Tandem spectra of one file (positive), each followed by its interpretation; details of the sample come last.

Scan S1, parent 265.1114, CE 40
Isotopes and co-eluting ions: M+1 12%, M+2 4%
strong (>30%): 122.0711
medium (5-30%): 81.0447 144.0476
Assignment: The ion is C12H17N4OS+. It comes off at 9.5 min.
Fragment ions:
- 81.0447 = C4H5N2+
- 122.0711 = C6H8N3+
- 144.0476 = C6H10NOS+

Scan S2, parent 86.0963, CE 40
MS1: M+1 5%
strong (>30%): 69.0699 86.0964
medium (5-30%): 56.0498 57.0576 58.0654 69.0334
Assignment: The ion is C5H12N+. May be an in-source fragment. It comes off at 9.5 min.
Fragment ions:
- 56.0498 = C3H6N+ (C2H6 lost)
- 58.0654 = C3H8N+ (C2H4 lost)
- 69.0699 = C5H9+ (NH3 lost)
- 86.0964 = precursor

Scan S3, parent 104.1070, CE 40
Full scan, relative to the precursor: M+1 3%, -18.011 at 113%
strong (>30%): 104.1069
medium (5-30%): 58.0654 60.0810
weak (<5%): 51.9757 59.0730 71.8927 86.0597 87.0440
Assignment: The ion is C5H14NO+. It comes off at 9.5 min.
Fragment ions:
- 58.0654 = C3H8N+ (C2H6O lost)
- 60.0810 = C3H10N+ (C2H4O lost)
- 104.1069 = precursor

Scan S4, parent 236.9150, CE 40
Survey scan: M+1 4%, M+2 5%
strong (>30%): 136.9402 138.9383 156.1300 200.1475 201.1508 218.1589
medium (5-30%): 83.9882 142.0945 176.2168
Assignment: Unknown. It comes off at 9.6 min.

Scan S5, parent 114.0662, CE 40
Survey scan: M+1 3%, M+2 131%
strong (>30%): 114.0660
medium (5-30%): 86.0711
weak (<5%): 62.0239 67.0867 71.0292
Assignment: Ion C4H8N3O+, likely [M+H]+ of C4H7N3O; structure open. It comes off at 9.7 min.
Structure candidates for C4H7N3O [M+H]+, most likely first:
- Creatinine, CN1CC(=O)NC1=N, p=0.30
- Cc1[nH]c(N)nc1O (in silico), p=0.08
- other, p=0.62
Fragment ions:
- 86.0711 = C3H8N3+ (CO lost)
- 114.0660 = precursor

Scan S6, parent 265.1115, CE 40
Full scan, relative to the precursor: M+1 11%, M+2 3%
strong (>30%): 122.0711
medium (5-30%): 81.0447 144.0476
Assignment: The ion is C12H17N4OS+. Likely class: Diazines. It comes off at 9.7 min.
Fragment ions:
- 81.0447 = C4H5N2+
- 122.0711 = C6H8N3+
- 144.0476 = C6H10NOS+

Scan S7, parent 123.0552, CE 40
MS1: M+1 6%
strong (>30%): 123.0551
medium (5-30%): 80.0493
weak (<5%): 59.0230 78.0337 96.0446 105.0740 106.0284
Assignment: C6H6N2O, seen as [M+H]+; assigned to Nicotinamide, NC(=O)c1cccnc1. It comes off at 9.7 min.
Structure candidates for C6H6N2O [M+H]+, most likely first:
- Nicotinamide, NC(=O)c1cccnc1, p=0.91
- other, p=0.09
Fragment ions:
- 78.0337 = C5H4N+ (CH3NO lost)
- 80.0493 = C5H6N+ (HNCO lost)
- 96.0446 = C5H6NO+ (HCN lost)
- 106.0284 = C6H4NO+ (NH3 lost)
- 123.0551 = precursor

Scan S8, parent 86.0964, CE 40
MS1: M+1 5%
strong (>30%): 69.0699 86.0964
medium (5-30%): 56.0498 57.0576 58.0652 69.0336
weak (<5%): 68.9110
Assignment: The ion is C5H12N+. May be an in-source fragment. It comes off at 9.7 min.
Fragment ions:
- 56.0498 = C3H6N+ (C2H6 lost)
- 58.0652 = C3H8N+ (C2H4 lost)
- 69.0699 = C5H9+ (NH3 lost)
- 86.0964 = precursor

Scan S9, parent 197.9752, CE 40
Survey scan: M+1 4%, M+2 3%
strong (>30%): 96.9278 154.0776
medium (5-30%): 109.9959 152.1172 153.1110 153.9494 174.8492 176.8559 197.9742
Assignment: Unknown. It comes off at 9.8 min.

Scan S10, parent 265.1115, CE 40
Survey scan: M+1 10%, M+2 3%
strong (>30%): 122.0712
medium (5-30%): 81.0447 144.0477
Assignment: The ion is C12H17N4OS+. It comes off at 9.9 min.
Fragment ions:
- 81.0447 = C4H5N2+
- 122.0712 = C6H8N3+
- 144.0477 = C6H10NOS+

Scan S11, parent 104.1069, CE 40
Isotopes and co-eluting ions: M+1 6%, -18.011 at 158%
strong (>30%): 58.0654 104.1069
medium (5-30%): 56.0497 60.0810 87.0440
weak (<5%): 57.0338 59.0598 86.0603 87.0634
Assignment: The ion is C5H14NO+. Likely class: Organonitrogen compounds. It comes off at 9.9 min.
Fragment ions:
- 56.0497 = C3H6N+ (C2H8O lost)
- 58.0654 = C3H8N+ (C2H6O lost)
- 60.0810 = C3H10N+ (C2H4O lost)
- 104.1069 = precursor

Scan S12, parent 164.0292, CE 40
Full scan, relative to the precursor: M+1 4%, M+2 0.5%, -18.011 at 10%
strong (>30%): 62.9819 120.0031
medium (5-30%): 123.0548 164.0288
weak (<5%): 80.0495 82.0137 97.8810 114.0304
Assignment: Unassigned. It comes off at 10.0 min.

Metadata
Species: Mus musculus
Acquired on: Thermo Q Exactive Orbitrap
Extract: 80% methanol
Material: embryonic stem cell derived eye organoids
Genotype: wild type
Strain: Rx-GFP knock-in EB5 embryonic stem cell line
Treatment: none (no isotopic labeling)
This injection: chromatography: HILIC; XBridge BEH Amide (100 x 3.0mm, 3.5um)
Data set: Natural abundance of isotopic metabolite detection in mouse eye orgnaoids.
